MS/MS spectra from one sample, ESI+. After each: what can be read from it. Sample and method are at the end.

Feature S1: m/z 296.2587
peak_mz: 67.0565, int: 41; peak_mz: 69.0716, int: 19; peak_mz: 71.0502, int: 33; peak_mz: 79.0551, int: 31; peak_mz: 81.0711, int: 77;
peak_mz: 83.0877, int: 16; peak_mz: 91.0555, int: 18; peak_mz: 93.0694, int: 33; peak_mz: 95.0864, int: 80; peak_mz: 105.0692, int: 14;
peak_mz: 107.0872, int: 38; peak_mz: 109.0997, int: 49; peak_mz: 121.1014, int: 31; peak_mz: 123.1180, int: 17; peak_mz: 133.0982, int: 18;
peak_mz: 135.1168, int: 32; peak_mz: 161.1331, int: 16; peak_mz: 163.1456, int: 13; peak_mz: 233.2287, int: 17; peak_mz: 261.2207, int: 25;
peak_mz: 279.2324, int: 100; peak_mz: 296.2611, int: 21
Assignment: The ion is C18H34NO2+. Confidence 1.00. tR 398 s.
Peaks:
71.0502: C4H7O+
79.0551: C6H7+
81.0711: C6H9+
91.0555: C7H7+
93.0694: C7H9+
95.0864: C7H11+
105.0692: C8H9+
121.1014: C9H13+
123.1180: C9H15+
135.1168: C10H15+
161.1331: C12H17+
233.2287: C17H29+ (loss of CH5NO2)
261.2207: C18H29O+ (loss of H2O + NH3)
279.2324: C18H31O2+ (loss of NH3)
296.2611: precursor

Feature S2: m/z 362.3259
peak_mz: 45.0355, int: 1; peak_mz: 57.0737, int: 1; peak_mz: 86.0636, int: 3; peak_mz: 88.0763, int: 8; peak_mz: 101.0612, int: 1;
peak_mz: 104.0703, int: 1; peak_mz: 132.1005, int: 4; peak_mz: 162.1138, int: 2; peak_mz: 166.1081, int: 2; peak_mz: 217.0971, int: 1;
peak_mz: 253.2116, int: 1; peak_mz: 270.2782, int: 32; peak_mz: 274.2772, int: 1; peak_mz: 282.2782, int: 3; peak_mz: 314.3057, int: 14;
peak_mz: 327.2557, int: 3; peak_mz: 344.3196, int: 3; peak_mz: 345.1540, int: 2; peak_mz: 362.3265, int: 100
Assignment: The ion is C20H44NO4+. Likely class: Organonitrogen compounds. Confidence 0.97. tR 398 s.
Peaks:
88.0763: C4H10NO+
104.0703: C4H10NO2+
162.1138: C7H16NO3+
166.1081: C6H16NO4+
270.2782: C17H36NO+ (loss of C3H8O3)
282.2782: C18H36NO+ (loss of C2H8O3)
314.3057: C19H40NO2+ (loss of CH4O2)
362.3265: precursor
Structure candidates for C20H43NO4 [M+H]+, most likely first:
3-[2,3-dihydroxypropyl(tetradecyl)amino]propane-1,2-diol, CCCCCCCCCCCCCCN(CC(O)CO)CC(O)CO (23%)
other (77%)

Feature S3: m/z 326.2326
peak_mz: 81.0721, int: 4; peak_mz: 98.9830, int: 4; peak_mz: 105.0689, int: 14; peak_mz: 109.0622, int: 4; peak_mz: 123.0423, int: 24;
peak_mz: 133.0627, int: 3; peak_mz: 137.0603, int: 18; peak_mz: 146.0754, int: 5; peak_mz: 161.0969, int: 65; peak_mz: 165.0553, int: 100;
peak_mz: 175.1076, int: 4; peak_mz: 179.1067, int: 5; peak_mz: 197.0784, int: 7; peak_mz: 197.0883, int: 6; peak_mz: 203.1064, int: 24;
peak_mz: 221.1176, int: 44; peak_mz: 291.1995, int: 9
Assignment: Ion C18H32NO4+, likely [M+NH4]+ of C18H28O4; structure open. Confidence 0.97. tR 399 s.
Peaks:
105.0689: C8H9+
137.0603: C8H9O2+
161.0969: C11H13O+
165.0553: C9H9O3+
179.1067: C11H15O2+

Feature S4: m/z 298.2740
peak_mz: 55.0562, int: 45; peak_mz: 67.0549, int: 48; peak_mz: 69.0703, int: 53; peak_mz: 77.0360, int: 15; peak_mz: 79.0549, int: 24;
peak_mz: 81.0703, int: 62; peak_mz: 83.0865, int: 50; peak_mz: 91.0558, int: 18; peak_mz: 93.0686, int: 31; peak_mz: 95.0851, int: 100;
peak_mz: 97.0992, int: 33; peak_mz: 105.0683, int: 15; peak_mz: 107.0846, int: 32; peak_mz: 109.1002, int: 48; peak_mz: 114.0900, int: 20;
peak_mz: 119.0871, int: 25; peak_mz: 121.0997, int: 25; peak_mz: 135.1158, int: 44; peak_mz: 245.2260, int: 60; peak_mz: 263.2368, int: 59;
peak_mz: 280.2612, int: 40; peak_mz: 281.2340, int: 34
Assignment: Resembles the [M+H]+ spectrum of FA 18:2 (m/z 281.2475); the precursor differs by +H3N. That gives C18H36NO2+. Treat the relationship as a lead only. tR 401 s.
Peaks:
67.0549: C5H7+
69.0703: C5H9+
79.0549: C6H7+
81.0703: C6H9+
83.0865: C6H11+
91.0558: C7H7+
93.0686: C7H9+
95.0851: C7H11+
107.0846: C8H11+
109.1002: C8H13+
114.0900: C6H12NO+
135.1158: C10H15+

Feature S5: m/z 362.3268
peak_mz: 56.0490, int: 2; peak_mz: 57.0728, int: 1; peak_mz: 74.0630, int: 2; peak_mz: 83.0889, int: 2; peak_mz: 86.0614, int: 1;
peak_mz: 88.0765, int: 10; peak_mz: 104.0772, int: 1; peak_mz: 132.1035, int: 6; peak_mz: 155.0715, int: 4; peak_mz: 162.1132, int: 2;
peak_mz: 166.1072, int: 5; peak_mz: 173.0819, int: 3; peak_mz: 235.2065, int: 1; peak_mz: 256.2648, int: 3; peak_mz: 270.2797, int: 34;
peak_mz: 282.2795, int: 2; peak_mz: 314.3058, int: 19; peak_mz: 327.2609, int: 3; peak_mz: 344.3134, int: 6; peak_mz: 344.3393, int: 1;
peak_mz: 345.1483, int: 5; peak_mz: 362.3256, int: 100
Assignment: The ion is C20H44NO4+. Confidence 0.97. tR 401 s.
Peaks:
56.0490: C3H6N+
88.0765: C4H10NO+
162.1132: C7H16NO3+
166.1072: C6H16NO4+
256.2648: C16H34NO+
270.2797: C17H36NO+ (loss of C3H8O3)
282.2795: C18H36NO+ (loss of C2H8O3)
314.3058: C19H40NO2+ (loss of CH4O2)
344.3134: C20H42NO3+ (loss of H2O)
362.3256: precursor
Structure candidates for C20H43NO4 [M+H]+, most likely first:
3-[2,3-dihydroxypropyl(tetradecyl)amino]propane-1,2-diol, CCCCCCCCCCCCCCN(CC(O)CO)CC(O)CO (23%)
other (77%)

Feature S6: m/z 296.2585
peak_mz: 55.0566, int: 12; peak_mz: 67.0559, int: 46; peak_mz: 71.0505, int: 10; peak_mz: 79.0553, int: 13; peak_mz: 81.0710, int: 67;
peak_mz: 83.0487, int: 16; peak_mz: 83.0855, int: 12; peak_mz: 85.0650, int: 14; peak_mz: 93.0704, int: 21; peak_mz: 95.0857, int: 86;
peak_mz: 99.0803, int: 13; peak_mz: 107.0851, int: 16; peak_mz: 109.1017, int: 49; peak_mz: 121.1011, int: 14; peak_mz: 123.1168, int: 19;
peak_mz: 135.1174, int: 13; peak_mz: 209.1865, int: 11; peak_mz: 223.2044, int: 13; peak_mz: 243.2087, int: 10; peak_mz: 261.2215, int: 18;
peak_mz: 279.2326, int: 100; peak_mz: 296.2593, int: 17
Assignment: The ion is C18H34NO2+. Confidence 0.99. tR 403 s.
Peaks:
71.0505: C4H7O+
79.0553: C6H7+
81.0710: C6H9+
83.0487: C5H7O+
83.0855: C6H11+
85.0650: C5H9O+
93.0704: C7H9+
95.0857: C7H11+
99.0803: C6H11O+
107.0851: C8H11+
109.1017: C8H13+
121.1011: C9H13+
123.1168: C9H15+
135.1174: C10H15+
223.2044: C15H27O+ (loss of C3H7NO)
243.2087: C18H27+ (loss of 2 H2O + NH3)
261.2215: C18H29O+ (loss of H2O + NH3)
279.2326: C18H31O2+ (loss of NH3)
296.2593: precursor

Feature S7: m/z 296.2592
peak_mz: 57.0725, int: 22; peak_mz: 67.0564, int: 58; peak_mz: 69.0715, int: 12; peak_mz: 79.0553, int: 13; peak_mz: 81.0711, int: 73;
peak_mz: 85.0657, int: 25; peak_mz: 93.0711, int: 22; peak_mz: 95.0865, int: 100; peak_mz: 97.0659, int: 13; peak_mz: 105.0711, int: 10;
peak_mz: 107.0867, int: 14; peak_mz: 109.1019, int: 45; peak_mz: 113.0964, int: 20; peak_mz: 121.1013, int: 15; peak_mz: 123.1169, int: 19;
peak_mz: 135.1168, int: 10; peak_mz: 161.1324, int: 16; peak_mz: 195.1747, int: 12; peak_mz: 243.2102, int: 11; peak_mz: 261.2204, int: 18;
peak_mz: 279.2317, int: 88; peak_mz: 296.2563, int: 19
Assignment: The ion is C18H34NO2+. Confidence 1.00. tR 405 s.
Peaks:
79.0553: C6H7+
81.0711: C6H9+
85.0657: C5H9O+
93.0711: C7H9+
95.0865: C7H11+
97.0659: C6H9O+
105.0711: C8H9+
107.0867: C8H11+
109.1019: C8H13+
113.0964: C7H13O+
121.1013: C9H13+
123.1169: C9H15+
135.1168: C10H15+
161.1324: C12H17+
195.1747: C13H23O+
243.2102: C18H27+ (loss of 2 H2O + NH3)
261.2204: C18H29O+ (loss of H2O + NH3)
279.2317: C18H31O2+ (loss of NH3)
296.2563: precursor

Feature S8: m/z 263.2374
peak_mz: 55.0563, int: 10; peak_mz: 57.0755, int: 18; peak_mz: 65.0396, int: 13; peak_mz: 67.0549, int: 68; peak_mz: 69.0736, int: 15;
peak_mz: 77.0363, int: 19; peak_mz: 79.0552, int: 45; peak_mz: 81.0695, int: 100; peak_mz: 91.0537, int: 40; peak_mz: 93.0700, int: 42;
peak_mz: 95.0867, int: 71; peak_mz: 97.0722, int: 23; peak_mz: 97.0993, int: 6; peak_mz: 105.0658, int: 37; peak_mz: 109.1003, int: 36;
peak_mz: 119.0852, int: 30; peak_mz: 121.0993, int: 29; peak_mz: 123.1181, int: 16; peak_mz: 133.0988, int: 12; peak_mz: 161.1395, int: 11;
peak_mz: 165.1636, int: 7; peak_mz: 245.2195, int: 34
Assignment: The ion is C18H31O+. Confidence 1.00. tR 406 s.
Peaks:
65.0396: C5H5+
67.0549: C5H7+
79.0552: C6H7+
81.0695: C6H9+
91.0537: C7H7+
93.0700: C7H9+
95.0867: C7H11+
109.1003: C8H13+
119.0852: C9H11+
123.1181: C9H15+
165.1636: C12H21+ (loss of C6H10O)

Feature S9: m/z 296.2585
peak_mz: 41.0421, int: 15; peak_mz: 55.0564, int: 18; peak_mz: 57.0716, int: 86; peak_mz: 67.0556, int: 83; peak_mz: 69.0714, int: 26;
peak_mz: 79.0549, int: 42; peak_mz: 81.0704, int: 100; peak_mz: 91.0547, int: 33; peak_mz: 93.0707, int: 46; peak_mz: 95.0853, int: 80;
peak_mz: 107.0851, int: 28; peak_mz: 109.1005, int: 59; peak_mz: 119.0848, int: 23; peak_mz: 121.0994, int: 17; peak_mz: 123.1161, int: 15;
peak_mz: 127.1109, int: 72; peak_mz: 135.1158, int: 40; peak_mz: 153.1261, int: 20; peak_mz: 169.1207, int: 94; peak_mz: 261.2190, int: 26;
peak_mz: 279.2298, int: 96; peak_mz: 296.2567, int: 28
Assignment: The ion is C18H34NO2+. Confidence 1.00. tR 419 s.
Peaks:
67.0556: C5H7+
69.0714: C5H9+
79.0549: C6H7+
81.0704: C6H9+
91.0547: C7H7+
93.0707: C7H9+
95.0853: C7H11+
107.0851: C8H11+
109.1005: C8H13+
119.0848: C9H11+
123.1161: C9H15+
127.1109: C8H15O+
135.1158: C10H15+
153.1261: C10H17O+
279.2298: C18H31O2+ (loss of NH3)
296.2567: precursor

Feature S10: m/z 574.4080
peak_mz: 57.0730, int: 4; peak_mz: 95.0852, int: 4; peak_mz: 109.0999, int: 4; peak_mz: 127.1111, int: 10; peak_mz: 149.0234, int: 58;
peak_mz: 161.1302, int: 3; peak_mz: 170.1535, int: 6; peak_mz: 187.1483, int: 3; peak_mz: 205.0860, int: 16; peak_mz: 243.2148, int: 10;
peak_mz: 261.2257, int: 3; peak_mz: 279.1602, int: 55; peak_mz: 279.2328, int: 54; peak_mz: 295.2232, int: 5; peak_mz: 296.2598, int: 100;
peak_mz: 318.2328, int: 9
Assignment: Unassigned. tR 420 s.

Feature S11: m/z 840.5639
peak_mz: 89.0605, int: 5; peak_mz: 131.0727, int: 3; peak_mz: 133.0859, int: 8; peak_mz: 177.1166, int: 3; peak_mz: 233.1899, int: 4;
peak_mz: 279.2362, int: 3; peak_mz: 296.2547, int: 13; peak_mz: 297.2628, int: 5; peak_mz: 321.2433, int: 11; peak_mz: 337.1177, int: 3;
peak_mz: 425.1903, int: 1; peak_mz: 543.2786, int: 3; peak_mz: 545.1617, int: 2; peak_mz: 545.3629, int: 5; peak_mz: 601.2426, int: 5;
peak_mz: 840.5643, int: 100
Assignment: No confident match or formula. tR 420 s.

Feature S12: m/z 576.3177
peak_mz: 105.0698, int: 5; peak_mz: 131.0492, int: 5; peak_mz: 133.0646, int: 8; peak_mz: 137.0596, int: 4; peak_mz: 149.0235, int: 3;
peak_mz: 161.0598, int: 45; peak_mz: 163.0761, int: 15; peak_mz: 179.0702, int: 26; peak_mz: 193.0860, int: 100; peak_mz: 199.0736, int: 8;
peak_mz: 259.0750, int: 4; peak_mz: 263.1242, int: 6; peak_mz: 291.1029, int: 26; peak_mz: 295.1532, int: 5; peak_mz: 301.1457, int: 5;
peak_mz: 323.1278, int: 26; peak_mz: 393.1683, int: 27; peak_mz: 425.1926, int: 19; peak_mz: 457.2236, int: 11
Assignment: Ion C31H46NO9+, likely [M+NH4]+ of C31H42O9; structure open. Confidence 0.99. tR 425 s.
Peaks:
105.0698: C8H9+
131.0492: C9H7O+
133.0646: C9H9O+
161.0598: C10H9O2+
163.0761: C10H11O2+
179.0702: C10H11O3+
193.0860: C11H13O3+
259.0750: C18H11O2+
291.1029: C19H15O3+
295.1532: C16H23O5+
457.2236: C26H33O7+
Structure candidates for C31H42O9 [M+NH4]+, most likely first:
COc1cc(C(OC)C(COC(=O)CC(C)C)Oc2ccc(C=CCOC(=O)CC(C)C)cc2OC)ccc1O (13%)
other (87%)

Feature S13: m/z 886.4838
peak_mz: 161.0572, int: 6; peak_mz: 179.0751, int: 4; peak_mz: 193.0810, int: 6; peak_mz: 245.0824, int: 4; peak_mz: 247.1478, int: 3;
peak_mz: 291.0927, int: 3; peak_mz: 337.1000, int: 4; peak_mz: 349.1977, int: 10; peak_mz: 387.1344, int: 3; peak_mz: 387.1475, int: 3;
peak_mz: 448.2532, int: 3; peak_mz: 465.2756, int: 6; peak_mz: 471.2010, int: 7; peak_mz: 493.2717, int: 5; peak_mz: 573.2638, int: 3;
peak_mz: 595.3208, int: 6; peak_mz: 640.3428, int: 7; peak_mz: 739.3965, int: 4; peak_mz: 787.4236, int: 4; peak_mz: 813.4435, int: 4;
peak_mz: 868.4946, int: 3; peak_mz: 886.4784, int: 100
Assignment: Unassigned. tR 425 s.

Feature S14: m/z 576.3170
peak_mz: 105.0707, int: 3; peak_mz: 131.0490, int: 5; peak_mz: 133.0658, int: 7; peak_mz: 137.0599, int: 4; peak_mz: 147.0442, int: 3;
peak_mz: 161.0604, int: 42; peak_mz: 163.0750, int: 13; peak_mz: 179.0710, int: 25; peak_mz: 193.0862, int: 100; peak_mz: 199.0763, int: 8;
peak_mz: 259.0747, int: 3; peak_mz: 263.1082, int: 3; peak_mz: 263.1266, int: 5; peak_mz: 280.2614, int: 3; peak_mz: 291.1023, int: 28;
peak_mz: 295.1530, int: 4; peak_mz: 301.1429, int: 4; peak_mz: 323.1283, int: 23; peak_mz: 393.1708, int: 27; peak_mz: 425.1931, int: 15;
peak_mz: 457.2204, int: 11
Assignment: Ion C31H46NO9+, likely [M+NH4]+ of C31H42O9; structure open. Confidence 0.99. tR 425 s.
Peaks:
131.0490: C9H7O+
133.0658: C9H9O+
161.0604: C10H9O2+
163.0750: C10H11O2+
179.0710: C10H11O3+
193.0862: C11H13O3+
199.0763: C13H11O2+
263.1266: C15H19O4+
291.1023: C19H15O3+
301.1429: C18H21O4+
457.2204: C26H33O7+
Structure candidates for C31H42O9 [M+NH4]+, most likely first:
COc1cc(C(OC)C(COC(=O)CC(C)C)Oc2ccc(C=CCOC(=O)CC(C)C)cc2OC)ccc1O (13%)
other (87%)

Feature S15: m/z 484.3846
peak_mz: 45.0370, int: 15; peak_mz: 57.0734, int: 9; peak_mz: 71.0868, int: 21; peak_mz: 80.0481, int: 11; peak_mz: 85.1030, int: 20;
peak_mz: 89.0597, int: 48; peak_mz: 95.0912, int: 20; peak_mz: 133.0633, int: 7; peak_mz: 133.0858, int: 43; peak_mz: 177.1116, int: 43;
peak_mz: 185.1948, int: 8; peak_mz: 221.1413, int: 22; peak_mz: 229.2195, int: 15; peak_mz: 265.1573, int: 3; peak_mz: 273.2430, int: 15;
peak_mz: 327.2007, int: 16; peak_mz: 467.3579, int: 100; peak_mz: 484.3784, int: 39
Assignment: The ion is C24H54NO8+. Confidence 0.99. tR 433 s.
Peaks:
71.0868: C5H11+
89.0597: C4H9O2+
133.0858: C6H13O3+
177.1116: C8H17O4+
327.2007: C14H31O8+
467.3579: C24H51O8+ (loss of NH3)

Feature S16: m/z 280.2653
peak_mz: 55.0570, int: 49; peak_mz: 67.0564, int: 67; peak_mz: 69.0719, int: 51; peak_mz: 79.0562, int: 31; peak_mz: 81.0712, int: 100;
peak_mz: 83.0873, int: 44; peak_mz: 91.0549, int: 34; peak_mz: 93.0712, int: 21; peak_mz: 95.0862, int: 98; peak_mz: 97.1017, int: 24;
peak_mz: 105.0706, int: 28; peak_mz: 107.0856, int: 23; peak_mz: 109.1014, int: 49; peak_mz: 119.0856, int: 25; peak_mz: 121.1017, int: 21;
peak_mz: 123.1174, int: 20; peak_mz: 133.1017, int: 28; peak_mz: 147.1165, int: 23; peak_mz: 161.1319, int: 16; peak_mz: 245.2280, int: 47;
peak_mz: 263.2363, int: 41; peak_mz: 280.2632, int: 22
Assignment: The ion is C18H34NO+. Confidence 1.00. tR 436 s.
Peaks:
81.0712: C6H9+
91.0549: C7H7+
93.0712: C7H9+
95.0862: C7H11+
97.1017: C7H13+
105.0706: C8H9+
107.0856: C8H11+
109.1014: C8H13+
119.0856: C9H11+
121.1017: C9H13+
123.1174: C9H15+
133.1017: C10H13+
147.1165: C11H15+
245.2280: C18H29+ (loss of H2O + NH3)
263.2363: C18H31O+ (loss of NH3)
280.2632: precursor

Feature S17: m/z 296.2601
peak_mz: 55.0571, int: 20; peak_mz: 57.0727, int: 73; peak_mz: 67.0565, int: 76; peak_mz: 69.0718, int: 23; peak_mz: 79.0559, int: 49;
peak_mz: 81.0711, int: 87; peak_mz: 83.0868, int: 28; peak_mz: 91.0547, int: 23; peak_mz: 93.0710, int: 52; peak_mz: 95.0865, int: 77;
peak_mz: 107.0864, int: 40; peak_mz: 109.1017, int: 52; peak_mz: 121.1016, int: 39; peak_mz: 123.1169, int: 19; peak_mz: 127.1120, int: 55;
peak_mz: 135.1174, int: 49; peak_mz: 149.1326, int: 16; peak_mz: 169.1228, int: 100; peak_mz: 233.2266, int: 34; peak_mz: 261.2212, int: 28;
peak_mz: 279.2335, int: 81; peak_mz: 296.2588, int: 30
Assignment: The ion is C18H34NO2+. Confidence 1.00. tR 436 s.
Peaks:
81.0711: C6H9+
83.0868: C6H11+
91.0547: C7H7+
93.0710: C7H9+
95.0865: C7H11+
107.0864: C8H11+
109.1017: C8H13+
121.1016: C9H13+
123.1169: C9H15+
127.1120: C8H15O+
135.1174: C10H15+
149.1326: C11H17+
169.1228: C10H17O2+
233.2266: C17H29+ (loss of CH5NO2)
261.2212: C18H29O+ (loss of H2O + NH3)
279.2335: C18H31O2+ (loss of NH3)
296.2588: precursor

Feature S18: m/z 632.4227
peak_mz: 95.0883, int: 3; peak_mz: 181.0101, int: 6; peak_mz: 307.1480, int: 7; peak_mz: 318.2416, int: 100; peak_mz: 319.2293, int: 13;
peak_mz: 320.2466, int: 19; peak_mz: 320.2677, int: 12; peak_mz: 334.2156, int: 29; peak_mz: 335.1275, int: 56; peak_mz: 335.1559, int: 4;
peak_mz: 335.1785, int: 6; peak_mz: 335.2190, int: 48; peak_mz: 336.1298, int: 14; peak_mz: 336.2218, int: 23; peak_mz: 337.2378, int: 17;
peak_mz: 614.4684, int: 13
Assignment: Unassigned. tR 438 s.

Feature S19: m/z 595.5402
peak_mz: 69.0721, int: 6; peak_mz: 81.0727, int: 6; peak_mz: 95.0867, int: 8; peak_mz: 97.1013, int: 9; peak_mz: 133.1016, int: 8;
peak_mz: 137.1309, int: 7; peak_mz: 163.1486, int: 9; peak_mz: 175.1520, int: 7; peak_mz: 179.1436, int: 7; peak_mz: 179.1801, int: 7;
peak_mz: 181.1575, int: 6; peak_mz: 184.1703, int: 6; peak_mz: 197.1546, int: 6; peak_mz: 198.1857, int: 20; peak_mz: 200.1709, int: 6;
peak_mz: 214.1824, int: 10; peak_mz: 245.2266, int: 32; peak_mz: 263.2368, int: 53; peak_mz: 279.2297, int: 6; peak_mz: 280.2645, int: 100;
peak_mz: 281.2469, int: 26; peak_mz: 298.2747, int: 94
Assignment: The ion is C36H71N2O4+. Confidence 0.99. tR 442 s.
Peaks:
95.0867: C7H11+
97.1013: C7H13+
133.1016: C10H13+
163.1486: C12H19+
179.1436: C12H19O+
179.1801: C13H23+
181.1575: C12H21O+
184.1703: C11H22NO+
197.1546: C12H21O2+
198.1857: C12H24NO+
245.2266: C18H29+
263.2368: C18H31O+
280.2645: C18H34NO+
281.2469: C18H33O2+
298.2747: C18H36NO2+

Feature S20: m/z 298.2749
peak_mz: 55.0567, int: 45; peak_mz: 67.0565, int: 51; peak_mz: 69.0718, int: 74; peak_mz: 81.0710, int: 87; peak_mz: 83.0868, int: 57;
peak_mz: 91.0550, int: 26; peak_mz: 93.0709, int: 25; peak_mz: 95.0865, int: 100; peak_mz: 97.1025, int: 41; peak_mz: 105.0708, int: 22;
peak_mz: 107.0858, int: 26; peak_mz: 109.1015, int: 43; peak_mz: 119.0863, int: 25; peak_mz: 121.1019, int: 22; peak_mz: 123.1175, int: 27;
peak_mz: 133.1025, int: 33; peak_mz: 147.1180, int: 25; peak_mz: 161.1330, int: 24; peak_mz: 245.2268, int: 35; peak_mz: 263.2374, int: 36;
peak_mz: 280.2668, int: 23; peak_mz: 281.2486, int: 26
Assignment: The ion is C18H36NO2+. Confidence 1.00. tR 443 s.
Peaks:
81.0710: C6H9+
83.0868: C6H11+
91.0550: C7H7+
93.0709: C7H9+
95.0865: C7H11+
97.1025: C7H13+
105.0708: C8H9+
107.0858: C8H11+
109.1015: C8H13+
119.0863: C9H11+
121.1019: C9H13+
123.1175: C9H15+
133.1025: C10H13+
147.1180: C11H15+
161.1330: C12H17+
245.2268: C18H29+ (loss of 2 H2O + NH3)
263.2374: C18H31O+ (loss of H2O + NH3)
281.2486: C18H33O2+ (loss of NH3)

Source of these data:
Source given for the study: unidentified soil organisms
Acquired on: TripleTOF 5600
Study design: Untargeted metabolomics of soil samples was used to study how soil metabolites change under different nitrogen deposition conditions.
Material: soil
Method: positive mode, TripleTOF 5600
Study: Nitrogen deposition soil samples
Keywords: untargeted soil metabolomics
